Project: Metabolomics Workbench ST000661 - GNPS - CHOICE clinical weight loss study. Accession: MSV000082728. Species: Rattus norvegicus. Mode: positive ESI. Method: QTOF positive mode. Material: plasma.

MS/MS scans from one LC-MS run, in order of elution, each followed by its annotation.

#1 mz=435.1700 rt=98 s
83.0516 ... 0.02
117.0102 ... 0.06
133.1171 ... 0.01
147.0216 ... 0.01
159.0231 ... 0.01
165.0319 ... 0.19 "C5H10O4P+"
183.0423 ... 0.25
195.0361 ... 0.01
229.0050 ... 0.40
314.9764 ... 0.06
375.1826 ... 0.04
379.1070 ... 0.15 "C15H25O7P2+ loss of C4H8"
417.1694 ... 0.01
435.1710 ... 1.00 "C19H33O7P2+ precursor"
What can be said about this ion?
C19H33O7P2+; most likely C19H32O7P2 as [M+H]+. No structure assigned. Class: Benzene and substituted derivatives. (p = 0.93).
Possible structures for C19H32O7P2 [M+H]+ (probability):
- CC(C)(C)c1ccc(OP2OCC(CO)(COP(O)O)CO2)c(C(C)(C)C)c1 (in silico) 20%
- not listed 80%

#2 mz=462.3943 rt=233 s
111.1152 ... 0.05
137.0616 ... 0.07
147.0652 ... 0.10
151.0749 ... 0.05 "C9H11O2+"
165.0911 ... 0.23 "C10H13O2+"
167.0716 ... 0.11 "C9H11O3+"
268.1390 ... 0.05
341.0173 ... 0.42
399.3655 ... 0.06 "C28H47O+ loss of CH5NO2"
403.3579 ... 0.59 "C27H47O2+ loss of C2H5NO"
417.3769 ... 0.13 "C28H49O2+ loss of CH3NO"
427.3564 ... 0.47 "C29H47O2+ loss of H2O + NH3"
429.0907 ... 0.34
444.3803 ... 0.26
444.4016 ... 0.12
445.1206 ... 0.36
445.3691 ... 0.64 "C29H49O3+ loss of NH3"
462.3952 ... 1.00 "C29H52NO3+ precursor"
Identity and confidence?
Ion formula C29H52NO3+; adduct and structure open. (p = 0.98)

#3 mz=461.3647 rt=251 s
69.0754 ... 0.02
81.0711 ... 0.02 "C6H9+"
83.0886 ... 0.07
127.0357 ... 0.07
137.0568 ... 0.02
155.0702 ... 0.04 "C8H11O3+"
173.0930 ... 0.05
173.1031 ... 0.02
183.0647 ... 0.04 "C9H11O4+"
187.1068 ... 0.03
195.0360 ... 0.07
267.1186 ... 0.02
335.3293 ... 0.04 "C23H43O+"
383.3288 ... 0.02
401.3431 ... 0.50 "C27H45O2+ loss of C2H4O2"
419.3552 ... 0.36 "C27H47O3+ loss of C2H2O"
443.3516 ... 0.04 "C29H47O3+ loss of H2O"
461.3648 ... 1.00 "C29H49O4+ precursor"
What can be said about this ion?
Ion formula C29H49O4+; adduct and structure open. (p = 0.97)

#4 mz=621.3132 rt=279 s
213.1646 ... 0.01
215.1438 ... 0.03 "C15H19O+"
223.0525 ... 0.10 "C11H12O3P+"
241.0632 ... 0.01
241.1959 ... 0.01
243.1745 ... 0.01
271.2066 ... 0.07 "C19H27O+"
279.1157 ... 0.10
297.1267 ... 0.01
335.1792 ... 0.10
377.0937 ... 0.01
397.0616 ... 0.03 "C17H19O7P2+"
433.1552 ... 0.05 "C19H31O7P2+"
453.1251 ... 0.16 "C21H27O7P2+"
509.1878 ... 0.47 "C25H35O7P2+"
565.2507 ... 0.31 "C29H43O7P2+ loss of C4H8"
619.3518 ... 0.02
621.3135 ... 1.00 "C33H51O7P2+ precursor"
What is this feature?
C33H51O7P2+; most likely C33H50O7P2 as [M+H]+. No structure assigned. (p = 0.95).
Possible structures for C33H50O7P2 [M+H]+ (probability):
- CC(C)(C)c1ccc(OP2OCC3(CO2)COP(=O)(Oc2ccc(C(C)(C)C)cc2C(C)(C)C)OC3)c(C(C)(C)C)c1 30%
- CC(C)(C)c1ccc(OP2(=O)OCC3(CO2)COP(=O)(c2ccc(C(C)(C)C)cc2C(C)(C)C)OC3)c(C(C)(C)C)c1 (in silico) 4%
- not listed 66%

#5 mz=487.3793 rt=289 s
151.0777 ... 0.10
165.0901 ... 0.20
175.0769 ... 0.08 "C11H11O2+"
177.0912 ... 0.16 "C11H13O2+"
191.1100 ... 0.08
203.1066 ... 0.34 "C13H15O2+"
205.1232 ... 0.18 "C13H17O2+"
217.1237 ... 0.09 "C14H17O2+"
245.1581 ... 0.11
259.1724 ... 0.08
324.9101 ... 0.12
399.3378 ... 0.10
409.3509 ... 0.09
427.0143 ... 0.39
427.3582 ... 0.92 "C29H47O2+ loss of C2H4O2"
445.0168 ... 0.11
445.3685 ... 0.88 "C29H49O3+ loss of C2H2O"
487.3803 ... 1.00 "C31H51O4+ precursor"
Annotation?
Ion formula C31H51O4+; adduct and structure open. (p = 0.98)

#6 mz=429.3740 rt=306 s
95.0871 ... 0.02
116.9676 ... 0.02
137.0960 ... 0.04 "C9H13O+"
163.1118 ... 0.06 "C11H15O+"
165.0907 ... 0.29 "C10H13O2+"
195.0358 ... 0.11
201.1273 ... 0.03 "C14H17O+"
205.1217 ... 0.09 "C13H17O2+"
215.1449 ... 0.03 "C15H19O+"
235.0628 ... 0.02
235.0753 ... 0.03
289.2237 ... 0.02
303.2289 ... 0.04
329.0188 ... 0.02
371.0486 ... 0.04
371.0633 ... 0.16
411.3731 ... 0.04
429.3745 ... 1.00 "C29H49O2+ precursor"
Identity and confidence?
Ion formula C29H49O2+; adduct and structure open. (p = 0.95)

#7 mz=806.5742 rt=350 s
86.0987 ... 0.01
125.0006 ... 0.02 "C2H6O4P+"
184.0740 ... 0.33 "C5H15NO4P+"
184.8560 ... 0.01
520.3416 ... 0.01 "C26H51NO7P+"
526.3303 ... 0.01
544.3413 ... 0.01
804.0167 ... 0.06
806.5731 ... 1.00 "C46H81NO8P+ precursor"
Which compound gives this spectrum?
Fragments are those of a phosphatidylcholine. Mass fits PC 38:6, C46H80NO8P, as [M+H]+. Sum composition; the individual chains are not resolved.

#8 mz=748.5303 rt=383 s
184.0738 ... 0.47 "C5H15NO4P+"
185.0785 ... 0.09
186.0779 ... 0.06
203.1796 ... 0.03 "C15H23+"
269.2202 ... 0.02
359.2544 ... 0.03
361.2751 ... 0.38 "C23H37O3+"
388.2599 ... 0.17 "C20H39NO4P+"
388.2895 ... 0.03
607.5092 ... 0.18 "C41H67O3+"
653.1199 ... 0.03
730.5430 ... 0.04
746.1141 ... 0.02
746.1549 ... 0.05
746.1689 ... 0.02
746.2084 ... 0.02
746.2393 ... 0.04
748.5361 ... 1.00 "C43H75NO7P+ precursor"
Annotation?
Ion formula C43H75NO7P+; adduct and structure open. Class: Glycerophospholipids. (p = 0.99)

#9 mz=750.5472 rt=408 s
129.0568 ... 0.01
133.1038 ... 0.01
135.1152 ... 0.01
184.0739 ... 0.03 "C5H15NO4P+"
185.0783 ... 0.02
185.1507 ... 0.01
201.1640 ... 0.01
203.1765 ... 0.02
269.2231 ... 0.01
292.3019 ... 0.01 "C20H38N+"
361.2752 ... 0.33 "C23H37O3+"
390.2772 ... 0.19 "C20H41NO4P+"
464.3066 ... 0.01
484.2805 ... 0.02 "C25H43NO6P+"
609.5250 ... 0.11 "C41H69O3+"
732.5548 ... 0.01
748.2124 ... 0.01
750.5433 ... 1.00 "C43H77NO7P+ precursor"
Annotation?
Ion formula C43H77NO7P+; adduct and structure open. Class: Glycerophospholipids. (p = 0.99)

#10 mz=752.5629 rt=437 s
119.0852 ... 0.01
121.1007 ... 0.01
129.0568 ... 0.01
133.1004 ... 0.01
171.1187 ... 0.01
203.1793 ... 0.02
269.2250 ... 0.02
287.2358 ... 0.01
294.3170 ... 0.02 "C20H40N+"
307.2997 ... 0.01
330.2796 ... 0.01
361.2749 ... 0.45 "C23H37O3+"
392.2936 ... 0.28
466.3291 ... 0.01
484.2850 ... 0.03 "C25H43NO6P+"
611.5410 ... 0.12 "C41H71O3+"
734.5526 ... 0.03 "C43H77NO6P+ loss of H2O"
752.5625 ... 1.00 "C43H79NO7P+ precursor"
Which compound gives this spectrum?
Lipid PE O-38:5 (C43H78NO7P, [M+H]+); chains and positions are not fixed. (p = 0.99)

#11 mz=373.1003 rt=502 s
73.0478 ... 0.06
73.0567 ... 0.04
151.0417 ... 0.02
250.9838 ... 0.01
251.9659 ... 0.03
252.9670 ... 0.12
266.9940 ... 0.09
267.0208 ... 0.05 "C12H6F3N2S+"
268.0015 ... 0.05
268.9997 ... 0.44
281.0505 ... 0.03
282.0549 ... 0.01
283.0483 ... 0.13 "C16H6F3N2+ loss of C4H10S"
312.9691 ... 0.01
355.0719 ... 0.09
356.0633 ... 0.03
357.0682 ... 1.00 "C19H12F3N2S+ loss of CH4"
373.0981 ... 0.29 "C20H16F3N2S+ precursor"
Best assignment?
Best formula C20H15F3N2S as [M+H]+; not identified further.

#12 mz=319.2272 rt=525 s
91.0561 ... 0.15
105.0734 ... 0.05
117.0707 ... 0.06 "C9H9+"
119.0853 ... 0.06 "C9H11+"
129.0699 ... 0.12 "C10H9+"
143.0857 ... 0.14 "C11H11+"
145.1051 ... 0.08
157.1001 ... 0.06
185.1362 ... 0.05
187.1455 ... 0.05
199.1587 ... 0.13
203.1520 ... 0.07
213.1211 ... 0.07
255.2165 ... 0.08
273.2211 ... 0.11 "C19H29O+ loss of CH2O2"
283.2129 ... 0.20
301.2183 ... 0.61 "C20H29O2+ loss of H2O"
319.2274 ... 1.00 "C20H31O3+ precursor"
Identity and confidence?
Ion formula C20H31O3+; adduct and structure open. (p = 1.00)
